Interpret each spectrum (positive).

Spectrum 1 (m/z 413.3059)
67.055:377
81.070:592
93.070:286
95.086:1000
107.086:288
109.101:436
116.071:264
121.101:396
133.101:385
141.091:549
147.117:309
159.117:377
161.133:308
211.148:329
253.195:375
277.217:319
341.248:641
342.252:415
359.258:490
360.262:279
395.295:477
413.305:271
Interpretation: The ion is best explained as C27H41O3+. Retention time: 210 s.
Peaks: 67.055 = C5H7+; 81.070 = C6H9+; 93.070 = C7H9+; 95.086 = C7H11+; 107.086 = C8H11+; 109.101 = C8H13+; 133.101 = C10H13+; 141.091 = C8H13O2+; 147.117 = C11H15+; 159.117 = C12H15+; 161.133 = C12H17+; 211.148 = C16H19+; 253.195 = C19H25+; 277.217 = C18H29O2+; 341.248 = C23H33O2+ (loss of C4H8O); 359.258 = C23H35O3+ (loss of C4H6); 395.295 = C27H39O2+ (loss of H2O); 413.305 = C27H41O3+ precursor

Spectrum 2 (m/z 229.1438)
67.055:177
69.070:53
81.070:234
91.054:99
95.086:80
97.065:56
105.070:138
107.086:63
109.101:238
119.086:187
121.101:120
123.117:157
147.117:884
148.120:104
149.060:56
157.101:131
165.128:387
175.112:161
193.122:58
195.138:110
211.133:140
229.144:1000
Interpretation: Composition C12H21O4+; not identified further. Confidence 1.00. Retention time: 211 s.
Peaks: 67.055 = C5H7+; 69.070 = C5H9+; 81.070 = C6H9+; 91.054 = C7H7+; 95.086 = C7H11+; 97.065 = C6H9O+; 105.070 = C8H9+; 107.086 = C8H11+; 109.101 = C8H13+; 119.086 = C9H11+; 123.117 = C9H15+; 147.117 = C11H15+ (loss of CH6O4); 149.060 = C9H9O2+ (loss of C3H12O2); 157.101 = C12H13+ (loss of H8O4); 165.128 = C11H17O+ (loss of CH2O2 + H2O); 175.112 = C12H15O+ (loss of 3 H2O); 193.122 = C12H17O2+ (loss of 2 H2O); 211.133 = C12H19O3+ (loss of H2O); 229.144 = C12H21O4+ precursor

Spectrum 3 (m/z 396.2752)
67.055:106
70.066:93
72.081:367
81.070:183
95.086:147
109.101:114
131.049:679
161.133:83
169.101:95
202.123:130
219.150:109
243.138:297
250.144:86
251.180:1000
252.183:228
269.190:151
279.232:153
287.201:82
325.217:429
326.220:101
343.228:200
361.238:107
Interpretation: Composition C22H38NO5+; not identified further. Likely class: Steroids and steroid derivatives. Confidence 0.99. Retention time: 211 s.
Peaks: 67.055 = C5H7+; 81.070 = C6H9+; 95.086 = C7H11+; 109.101 = C8H13+; 131.049 = C9H7O+; 161.133 = C12H17+; 169.101 = C13H13+; 202.123 = C13H16NO+; 250.144 = C14H20NO3+; 251.180 = C19H23+; 269.190 = C19H25O+; 279.232 = C18H31O2+; 287.201 = C19H27O2+; 325.217 = C22H29O2+ (loss of H9NO3); 343.228 = C22H31O3+ (loss of 2 H2O + NH3); 361.238 = C22H33O4+ (loss of H2O + NH3)

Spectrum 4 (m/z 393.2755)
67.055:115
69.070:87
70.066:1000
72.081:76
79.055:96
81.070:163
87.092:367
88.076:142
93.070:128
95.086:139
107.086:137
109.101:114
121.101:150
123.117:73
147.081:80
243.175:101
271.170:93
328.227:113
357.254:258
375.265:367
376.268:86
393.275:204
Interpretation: C22H37N2O4+; most likely C22H36N2O4 as [M+H]+. No structure assigned. Confidence 0.82. Retention time: 212 s.
Peaks: 67.055 = C5H7+; 69.070 = C5H9+; 70.066 = C4H8N+; 72.081 = C4H10N+; 79.055 = C6H7+; 81.070 = C6H9+; 87.092 = C4H11N2+; 88.076 = C4H10NO+; 93.070 = C7H9+; 95.086 = C7H11+; 107.086 = C8H11+; 109.101 = C8H13+; 123.117 = C9H15+; 147.081 = C10H11O+; 243.175 = C17H23O+; 328.227 = C21H30NO2+ (loss of CH7NO2); 357.254 = C22H33N2O2+ (loss of 2 H2O); 375.265 = C22H35N2O3+ (loss of H2O); 393.275 = C22H37N2O4+ precursor

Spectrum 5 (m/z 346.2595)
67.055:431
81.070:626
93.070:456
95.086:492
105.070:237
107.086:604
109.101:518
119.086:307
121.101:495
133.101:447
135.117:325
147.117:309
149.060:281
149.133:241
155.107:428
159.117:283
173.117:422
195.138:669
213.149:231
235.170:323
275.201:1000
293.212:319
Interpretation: C18H36NO5+; most likely C18H32O5 as [M+NH4]+. No structure assigned. Likely class: Fatty Acyls. Confidence 0.97. Retention time: 215 s.
Peaks: 67.055 = C5H7+; 81.070 = C6H9+; 93.070 = C7H9+; 95.086 = C7H11+; 105.070 = C8H9+; 107.086 = C8H11+; 109.101 = C8H13+; 119.086 = C9H11+; 133.101 = C10H13+; 135.117 = C10H15+; 147.117 = C11H15+; 149.060 = C9H9O2+; 149.133 = C11H17+; 155.107 = C9H15O2+; 159.117 = C12H15+; 173.117 = C9H17O3+; 213.149 = C12H21O3+; 235.170 = C15H23O2+; 275.201 = C18H27O2+ (loss of H9NO3); 293.212 = C18H29O3+ (loss of 2 H2O + NH3)

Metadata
Species: Mus musculus
MS platform: Q Exactive
Preparation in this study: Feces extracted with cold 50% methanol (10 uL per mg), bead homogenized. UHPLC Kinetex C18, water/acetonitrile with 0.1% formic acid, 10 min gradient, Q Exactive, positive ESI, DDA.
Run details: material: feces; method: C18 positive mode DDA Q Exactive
Title: Maternal Infant Mouse Antibiotics
